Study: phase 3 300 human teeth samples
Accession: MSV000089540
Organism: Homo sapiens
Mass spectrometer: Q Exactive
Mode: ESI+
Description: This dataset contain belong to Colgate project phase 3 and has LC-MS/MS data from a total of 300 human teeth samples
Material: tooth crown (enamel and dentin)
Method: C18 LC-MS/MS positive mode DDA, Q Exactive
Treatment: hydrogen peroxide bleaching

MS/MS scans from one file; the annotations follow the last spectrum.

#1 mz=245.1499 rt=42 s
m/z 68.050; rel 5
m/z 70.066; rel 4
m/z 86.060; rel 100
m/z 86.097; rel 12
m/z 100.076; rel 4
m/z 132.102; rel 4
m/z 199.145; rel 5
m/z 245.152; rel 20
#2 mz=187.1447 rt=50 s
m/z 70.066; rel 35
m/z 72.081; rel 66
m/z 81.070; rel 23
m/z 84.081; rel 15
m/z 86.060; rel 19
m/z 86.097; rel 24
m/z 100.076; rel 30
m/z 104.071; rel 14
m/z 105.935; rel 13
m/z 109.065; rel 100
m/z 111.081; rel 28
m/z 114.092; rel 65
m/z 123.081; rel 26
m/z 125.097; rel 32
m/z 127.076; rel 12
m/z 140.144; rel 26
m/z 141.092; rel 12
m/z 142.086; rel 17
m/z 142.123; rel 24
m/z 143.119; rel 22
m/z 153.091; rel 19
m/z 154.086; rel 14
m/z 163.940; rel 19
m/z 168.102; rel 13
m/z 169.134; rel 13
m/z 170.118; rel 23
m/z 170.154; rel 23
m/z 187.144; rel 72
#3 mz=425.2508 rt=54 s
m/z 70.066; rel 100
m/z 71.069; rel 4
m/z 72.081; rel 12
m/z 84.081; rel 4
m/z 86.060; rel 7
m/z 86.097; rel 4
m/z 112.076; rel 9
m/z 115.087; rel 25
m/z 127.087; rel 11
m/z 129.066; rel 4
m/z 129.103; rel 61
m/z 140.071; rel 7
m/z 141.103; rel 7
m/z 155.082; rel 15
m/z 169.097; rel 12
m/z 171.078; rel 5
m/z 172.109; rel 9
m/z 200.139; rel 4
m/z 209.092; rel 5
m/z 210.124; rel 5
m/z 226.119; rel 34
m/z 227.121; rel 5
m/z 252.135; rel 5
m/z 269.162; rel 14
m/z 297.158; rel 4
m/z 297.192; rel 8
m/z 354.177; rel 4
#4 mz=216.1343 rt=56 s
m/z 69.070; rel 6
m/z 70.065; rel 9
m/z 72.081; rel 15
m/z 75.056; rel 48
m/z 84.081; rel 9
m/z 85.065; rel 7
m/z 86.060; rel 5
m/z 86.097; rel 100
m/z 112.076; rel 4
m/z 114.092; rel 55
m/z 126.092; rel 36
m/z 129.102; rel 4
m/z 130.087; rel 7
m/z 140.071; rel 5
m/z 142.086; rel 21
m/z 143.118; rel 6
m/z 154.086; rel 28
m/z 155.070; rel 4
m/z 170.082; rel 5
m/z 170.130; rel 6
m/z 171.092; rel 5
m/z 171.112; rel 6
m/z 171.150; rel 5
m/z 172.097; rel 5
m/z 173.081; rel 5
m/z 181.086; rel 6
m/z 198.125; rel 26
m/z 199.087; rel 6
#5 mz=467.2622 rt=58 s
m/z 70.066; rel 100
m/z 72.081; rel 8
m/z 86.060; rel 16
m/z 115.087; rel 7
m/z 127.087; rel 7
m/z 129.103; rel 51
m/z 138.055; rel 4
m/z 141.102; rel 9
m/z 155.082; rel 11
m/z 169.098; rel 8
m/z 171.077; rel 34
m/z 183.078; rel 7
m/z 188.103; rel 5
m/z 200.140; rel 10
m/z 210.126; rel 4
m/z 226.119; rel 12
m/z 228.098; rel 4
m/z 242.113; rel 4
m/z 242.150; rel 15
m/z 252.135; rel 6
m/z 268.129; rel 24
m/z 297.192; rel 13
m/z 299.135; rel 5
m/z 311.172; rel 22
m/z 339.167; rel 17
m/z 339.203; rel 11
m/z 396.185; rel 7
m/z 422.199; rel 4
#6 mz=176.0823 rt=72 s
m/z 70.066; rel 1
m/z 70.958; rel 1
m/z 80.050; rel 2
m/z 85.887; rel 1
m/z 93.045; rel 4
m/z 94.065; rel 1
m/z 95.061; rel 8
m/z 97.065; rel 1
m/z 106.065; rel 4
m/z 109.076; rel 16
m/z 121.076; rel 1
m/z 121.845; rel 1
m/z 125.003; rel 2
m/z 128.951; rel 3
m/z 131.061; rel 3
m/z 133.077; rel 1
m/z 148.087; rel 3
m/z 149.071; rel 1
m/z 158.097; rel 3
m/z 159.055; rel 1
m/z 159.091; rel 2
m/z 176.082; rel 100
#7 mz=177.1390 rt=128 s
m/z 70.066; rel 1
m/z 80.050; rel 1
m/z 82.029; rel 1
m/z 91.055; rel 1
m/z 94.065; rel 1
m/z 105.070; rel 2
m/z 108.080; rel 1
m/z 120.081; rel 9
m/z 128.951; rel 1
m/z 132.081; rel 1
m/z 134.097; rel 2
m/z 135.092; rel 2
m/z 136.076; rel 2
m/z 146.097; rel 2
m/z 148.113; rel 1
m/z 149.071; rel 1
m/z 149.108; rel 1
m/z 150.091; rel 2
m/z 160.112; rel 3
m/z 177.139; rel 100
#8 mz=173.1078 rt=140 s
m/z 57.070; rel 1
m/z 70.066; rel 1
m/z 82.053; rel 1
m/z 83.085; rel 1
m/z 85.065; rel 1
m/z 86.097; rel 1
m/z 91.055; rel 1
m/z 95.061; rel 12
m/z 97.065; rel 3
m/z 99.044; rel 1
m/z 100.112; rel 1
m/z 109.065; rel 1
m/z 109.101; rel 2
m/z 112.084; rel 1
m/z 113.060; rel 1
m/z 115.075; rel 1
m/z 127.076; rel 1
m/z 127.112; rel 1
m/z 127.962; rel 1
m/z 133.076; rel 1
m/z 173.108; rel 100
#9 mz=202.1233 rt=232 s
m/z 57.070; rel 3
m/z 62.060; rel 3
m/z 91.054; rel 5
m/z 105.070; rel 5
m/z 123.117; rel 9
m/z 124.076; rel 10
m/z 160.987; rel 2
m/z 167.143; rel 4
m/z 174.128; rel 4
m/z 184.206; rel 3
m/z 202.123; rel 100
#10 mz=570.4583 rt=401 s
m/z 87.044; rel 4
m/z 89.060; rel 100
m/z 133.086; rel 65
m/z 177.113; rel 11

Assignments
1 (245.1499): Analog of ValylIsoleucine (CCC(C)C(NC(=O)C(N)C(C)C)C(=O)O); mass difference +13.9793, +O -H2. Formula C11H20N2O4, [M+H]+. Reads as CH2 oxidized to a carbonyl. The scaffold is a hypothesis.
Assigned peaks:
- 70.066 C4H8N+
- 86.060 C4H8NO+
- 86.097 C5H12N+
- 100.076 C5H10NO+
- 132.102 C6H14NO2+
- 199.145 C10H19N2O2+
- 245.152 C11H21N2O4+ (precursor)
2 (187.1447): Ion formula probably C9H19N2O2+. Confidence 0.82.
Assigned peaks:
- 70.066 C4H8N+
- 72.081 C4H10N+
- 81.070 C6H9+
- 84.081 C5H10N+
- 86.060 C4H8NO+
- 86.097 C5H12N+
- 100.076 C5H10NO+
- 104.071 C4H10NO2+
- 109.065 C7H9O+
- 111.081 C7H11O+
- 114.092 C6H12NO+
- 123.081 C8H11O+
- 125.097 C8H13O+
- 127.076 C7H11O2+
- 141.092 C8H13O2+
- 142.086 C7H12NO2+
- 142.123 C8H16NO+
- 143.119 C7H15N2O+
- 169.134 C9H17N2O+
- 170.118 C9H16NO2+
- 187.144 C9H19N2O2+ (precursor)
3 (425.2508): C19H33N6O5+; most likely C19H32N6O5 as [M+H]+. No structure assigned.
Assigned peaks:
- 70.066 C4H8N+
- 72.081 C4H10N+
- 84.081 C5H10N+
- 86.060 C4H8NO+
- 86.097 C5H12N+
- 112.076 C6H10NO+
- 115.087 C5H11N2O+
- 127.087 C6H11N2O+
- 129.066 C5H9N2O2+
- 129.103 C6H13N2O+
- 140.071 C7H10NO2+
- 141.103 C7H13N2O+
- 155.082 C7H11N2O2+
- 169.097 C8H13N2O2+
- 171.078 C7H11N2O3+
- 172.109 C7H14N3O2+
- 200.139 C9H18N3O2+
- 209.092 C10H13N2O3+
- 210.124 C10H16N3O2+
- 226.119 C10H16N3O3+
- 252.135 C12H18N3O3+
- 269.162 C12H21N4O3+
- 297.192 C14H25N4O3+
- 354.177 C15H24N5O5+
4 (216.1343): C9H18N3O3+; most likely C9H17N3O3 as [M+H]+. No structure assigned.
Assigned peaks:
- 69.070 C5H9+
- 70.065 C4H8N+
- 72.081 C4H10N+
- 75.056 C2H7N2O+
- 84.081 C5H10N+
- 85.065 C5H9O+
- 86.060 C4H8NO+
- 86.097 C5H12N+
- 112.076 C6H10NO+
- 114.092 C6H12NO+
- 126.092 C7H12NO+
- 129.102 C6H13N2O+
- 130.087 C6H12NO2+
- 140.071 C7H10NO2+
- 142.086 C7H12NO2+
- 143.118 C7H15N2O+
- 154.086 C8H12NO2+
- 155.070 C8H11O3+
- 170.082 C8H12NO3+
- 170.130 C8H16N3O+
- 171.112 C8H15N2O2+
- 172.097 C8H14NO3+
Possible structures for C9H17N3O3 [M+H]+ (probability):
- N-(2-amino-2-oxoethyl)-2-formamido-4-methylpentanamide, CC(C)CC(NC=O)C(=O)NCC(N)=O: 0.07
- CCC(C)C(NC=O)C(=O)NCC(N)=O (in silico): 0.06
- other: 0.87
5 (467.2622): C21H35N6O6+; most likely C21H34N6O6 as [M+H]+. No structure assigned. Confidence 0.96.
Assigned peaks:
- 70.066 C4H8N+
- 72.081 C4H10N+
- 86.060 C4H8NO+
- 115.087 C5H11N2O+
- 127.087 C6H11N2O+
- 129.103 C6H13N2O+
- 138.055 C7H8NO2+
- 141.102 C7H13N2O+
- 155.082 C7H11N2O2+
- 169.098 C8H13N2O2+
- 171.077 C7H11N2O3+
- 183.078 C8H11N2O3+
- 188.103 C7H14N3O3+
- 200.140 C9H18N3O2+
- 226.119 C10H16N3O3+
- 228.098 C9H14N3O4+
- 242.113 C10H16N3O4+
- 242.150 C11H20N3O3+
- 252.135 C12H18N3O3+
- 297.192 C14H25N4O3+
- 299.135 C12H19N4O5+
- 311.172 C14H23N4O4+
- 339.167 C15H23N4O5+
- 339.203 C16H27N4O4+
6 (176.0823): Composition C9H10N3O+; not identified further. Confidence 0.98.
Assigned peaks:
- 80.050 C5H6N+
- 93.045 C5H5N2+
- 94.065 C6H8N+
- 95.061 C5H7N2+
- 106.065 C7H8N+
- 109.076 C6H9N2+
- 121.076 C7H9N2+
- 131.061 C8H7N2+
- 133.077 C8H9N2+
- 148.087 C8H10N3+
- 149.071 C8H9N2O+
- 159.055 C9H7N2O+
- 176.082 C9H10N3O+ (precursor)
7 (177.1390): C11H17N2+; most likely C11H16N2 as [M+H]+. No structure assigned. Confidence 0.74.
Assigned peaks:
- 70.066 C4H8N+
- 80.050 C5H6N+
- 91.055 C7H7+
- 94.065 C6H8N+
- 105.070 C8H9+
- 108.080 C7H10N+
- 120.081 C8H10N+
- 132.081 C9H10N+
- 134.097 C9H12N+
- 135.092 C8H11N2+
- 146.097 C10H12N+
- 148.113 C10H14N+
- 149.108 C9H13N2+
- 160.112 C11H14N+
- 177.139 C11H17N2+ (precursor)
8 (173.1078): Composition C11H13N2+; not identified further.
Assigned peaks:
- 57.070 C4H9+
- 70.066 C4H8N+
- 91.055 C7H7+
- 95.061 C5H7N2+
- 133.076 C8H9N2+
- 173.108 C11H13N2+ (precursor)
9 (202.1233): Composition C13H16NO+; not identified further. Confidence 0.96.
Assigned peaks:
- 57.070 C4H9+
- 62.060 C2H8NO+
- 91.054 C7H7+
- 105.070 C8H9+
- 124.076 C7H10NO+
- 174.128 C12H16N+
- 202.123 C13H16NO+ (precursor)
10 (570.4583): C29H64NO9+; most likely C29H60O9 as [M+NH4]+. No structure assigned. Likely class: Organooxygen compounds.
Assigned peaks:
- 87.044 C4H7O2+
- 89.060 C4H9O2+
- 133.086 C6H13O3+
- 177.113 C8H17O4+
Possible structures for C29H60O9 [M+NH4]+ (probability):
- CCCCCCCCCCCC(C)OCCOCCOCCOCCOCCOCCOCCOCCO: 0.26
- CCCCCCCCCCCCCOCCOCCOCCOCCOCCOCCOCCOCCO: 0.14
- CCCCCCCCCCC(CC)OCCOCCOCCOCCOCCOCCOCCOCCO (in silico): 0.04
- CCCCCCC(CCCCCC)OCCOCCOCCOCCOCCOCCOCCOCCO (in silico): 0.03
- other: 0.53
